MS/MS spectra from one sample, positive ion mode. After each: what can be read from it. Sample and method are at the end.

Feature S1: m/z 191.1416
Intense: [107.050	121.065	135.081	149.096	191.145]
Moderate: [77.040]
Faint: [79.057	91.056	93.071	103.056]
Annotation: Composition C13H19O+; not identified further. Estimated probability 1.00. RT 41 s.
Annotated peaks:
  m/z 107.050 C7H7O+ (C6H12 lost)
  m/z 121.065 C8H9O+ (C5H10 lost)
  m/z 135.081 C9H11O+ (C4H8 lost)
  m/z 149.096 C10H13O+ (C3H6 lost)
  m/z 191.145 C13H19O+ (precursor)

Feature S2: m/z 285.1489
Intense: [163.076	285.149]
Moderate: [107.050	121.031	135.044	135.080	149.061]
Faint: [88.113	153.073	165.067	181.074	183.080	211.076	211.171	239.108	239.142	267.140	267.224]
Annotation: Likely formula C18H20O3 ([M+H]+, ion C18H21O3+). Estimated probability 0.95. RT 49 s.
Chance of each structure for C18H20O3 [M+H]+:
  1,2-bis(4-ethoxyphenyl)ethanone, CCOc1ccc(CC(=O)c2ccc(OCC)cc2)cc1: 0.15
  2,2-bis(4-ethoxyphenyl)acetaldehyde, CCOc1ccc(C(C=O)c2ccc(OCC)cc2)cc1: 0.09
  other: 0.76
Annotated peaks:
  m/z 107.050 C7H7O+
  m/z 135.044 C8H7O2+
  m/z 135.080 C9H11O+
  m/z 149.061 C9H9O2+
  m/z 163.076 C10H11O2+
  m/z 183.080 C13H11O+
  m/z 211.076 C14H11O2+ (C4H10O lost)
  m/z 239.108 C16H15O2+ (C2H6O lost)
  m/z 239.142 C17H19O+ (CH2O2 lost)
  m/z 267.140 C18H19O2+ (H2O lost)
  m/z 285.149 C18H21O3+ (precursor)

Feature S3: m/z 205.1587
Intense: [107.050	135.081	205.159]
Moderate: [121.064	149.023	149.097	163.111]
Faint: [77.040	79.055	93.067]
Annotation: Composition C14H21O+; not identified further. Estimated probability 1.00. RT 54 s.
Annotated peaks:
  m/z 107.050 C7H7O+ (C7H14 lost)
  m/z 121.064 C8H9O+ (C6H12 lost)
  m/z 135.081 C9H11O+ (C5H10 lost)
  m/z 149.097 C10H13O+ (C4H8 lost)
  m/z 163.111 C11H15O+ (C3H6 lost)
  m/z 205.159 C14H21O+ (precursor)

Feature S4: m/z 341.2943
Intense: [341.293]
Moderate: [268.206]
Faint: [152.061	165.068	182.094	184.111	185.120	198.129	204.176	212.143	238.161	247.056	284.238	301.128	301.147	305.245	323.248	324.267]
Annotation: Likely formula C23H36N2 ([M+H]+, ion C23H37N2+). Estimated probability 0.93. RT 65 s.
Chance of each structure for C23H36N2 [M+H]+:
  CC1(C)CC=C(c2cc(C3CC(C)(C)NC(C)(C)C3)ccc2N)CC1: 0.06
  CCCCN=C1C(Nc2c(C(C)C)cccc2C(C)C)=C(C)CC1C: 0.04
  other: 0.90
Annotated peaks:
  m/z 184.111 C13H14N+
  m/z 198.129 C14H16N+
  m/z 204.176 C14H22N+
  m/z 212.143 C15H18N+
  m/z 268.206 C19H26N+ (C4H11N lost)
  m/z 284.238 C20H30N+ (C3H7N lost)
  m/z 324.267 C23H34N+ (NH3 lost)
  m/z 341.293 C23H37N2+ (precursor)

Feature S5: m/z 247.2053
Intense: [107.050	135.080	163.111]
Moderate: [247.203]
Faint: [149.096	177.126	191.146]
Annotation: Tentative composition C17H27O+. Estimated probability 0.64. RT 92 s.
Annotated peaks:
  m/z 107.050 C7H7O+
  m/z 135.080 C9H11O+
  m/z 163.111 C11H15O+ (C6H12 lost)
  m/z 177.126 C12H17O+ (C5H10 lost)
  m/z 247.203 C17H27O+ (precursor)

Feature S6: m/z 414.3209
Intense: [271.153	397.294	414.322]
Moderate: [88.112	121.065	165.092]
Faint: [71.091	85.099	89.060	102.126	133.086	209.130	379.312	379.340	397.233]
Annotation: Composition C23H44NO5+; not identified further. Estimated probability 0.99. RT 93 s.
Annotated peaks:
  m/z 121.065 C8H9O+
  m/z 165.092 C10H13O2+
  m/z 271.153 C14H23O5+
  m/z 397.294 C23H41O5+ (NH3 lost)
  m/z 414.322 C23H44NO5+ (precursor)

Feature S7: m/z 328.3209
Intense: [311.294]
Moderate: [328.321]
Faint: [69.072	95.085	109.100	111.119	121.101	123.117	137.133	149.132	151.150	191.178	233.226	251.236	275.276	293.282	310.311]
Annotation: Composition C20H42NO2+; not identified further. Estimated probability 1.00. RT 103 s.
Annotated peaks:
  m/z 109.100 C8H13+
  m/z 123.117 C9H15+
  m/z 310.311 C20H40NO+ (H2O lost)
  m/z 311.294 C20H39O2+ (NH3 lost)
  m/z 328.321 C20H42NO2+ (precursor)

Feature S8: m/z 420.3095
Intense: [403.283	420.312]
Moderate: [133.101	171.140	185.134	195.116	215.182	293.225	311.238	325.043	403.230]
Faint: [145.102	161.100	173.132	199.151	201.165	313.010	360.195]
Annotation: Composition C25H42NO4+; not identified further. Estimated probability 0.95. RT 128 s.
Annotated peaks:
  m/z 133.101 C10H13+
  m/z 145.102 C11H13+
  m/z 173.132 C13H17+
  m/z 185.134 C14H17+
  m/z 195.116 C15H15+
  m/z 201.165 C15H21+
  m/z 293.225 C22H29+
  m/z 311.238 C22H31O+
  m/z 403.283 C25H39O4+ (NH3 lost)
  m/z 420.312 C25H42NO4+ (precursor)

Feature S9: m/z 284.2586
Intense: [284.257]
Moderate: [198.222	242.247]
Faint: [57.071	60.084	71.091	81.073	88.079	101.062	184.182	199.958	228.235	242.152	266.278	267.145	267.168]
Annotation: Composition C17H34NO2+; not identified further. Estimated probability 0.98. RT 154 s.
Annotated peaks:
  m/z 57.071 C4H9+
  m/z 198.222 C13H28N+ (C4H6O2 lost)
  m/z 242.247 C15H32NO+ (C2H2O lost)
  m/z 284.257 C17H34NO2+ (precursor)

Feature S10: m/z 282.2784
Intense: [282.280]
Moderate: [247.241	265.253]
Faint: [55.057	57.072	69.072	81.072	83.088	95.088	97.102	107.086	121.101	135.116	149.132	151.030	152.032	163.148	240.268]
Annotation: Likely formula C18H35NO ([M+H]+, ion C18H36NO+). Likely class: Fatty Acyls. Estimated probability 0.90. RT 161 s.
Annotated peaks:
  m/z 97.102 C7H13+
  m/z 107.086 C8H11+
  m/z 121.101 C9H13+
  m/z 135.116 C10H15+
  m/z 149.132 C11H17+
  m/z 240.268 C16H34N+ (C2H2O lost)
  m/z 247.241 C18H31+ (H2O + NH3 lost)
  m/z 265.253 C18H33O+ (NH3 lost)
  m/z 282.280 C18H36NO+ (precursor)

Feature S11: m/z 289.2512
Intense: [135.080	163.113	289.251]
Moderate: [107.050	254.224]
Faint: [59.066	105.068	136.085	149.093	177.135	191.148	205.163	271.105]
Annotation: Composition C20H33O+; not identified further. Estimated probability 0.99. RT 161 s.
Annotated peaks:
  m/z 107.050 C7H7O+
  m/z 135.080 C9H11O+
  m/z 163.113 C11H15O+
  m/z 289.251 C20H33O+ (precursor)

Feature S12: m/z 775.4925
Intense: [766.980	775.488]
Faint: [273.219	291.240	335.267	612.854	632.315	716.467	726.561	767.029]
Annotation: Not annotated. RT 176 s.

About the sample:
Sample origin: Mus musculus
Study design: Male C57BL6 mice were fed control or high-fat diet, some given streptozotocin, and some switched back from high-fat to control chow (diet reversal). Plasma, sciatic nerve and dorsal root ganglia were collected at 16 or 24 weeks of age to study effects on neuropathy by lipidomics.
This injection: strain: C57BL/6; treatment: high-fat diet; time: 16 weeks of age; material: dorsal root ganglia
Project: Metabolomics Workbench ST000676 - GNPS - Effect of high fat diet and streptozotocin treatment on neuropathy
Tags: Metabolomics Workbench, ST000676, MS analysis
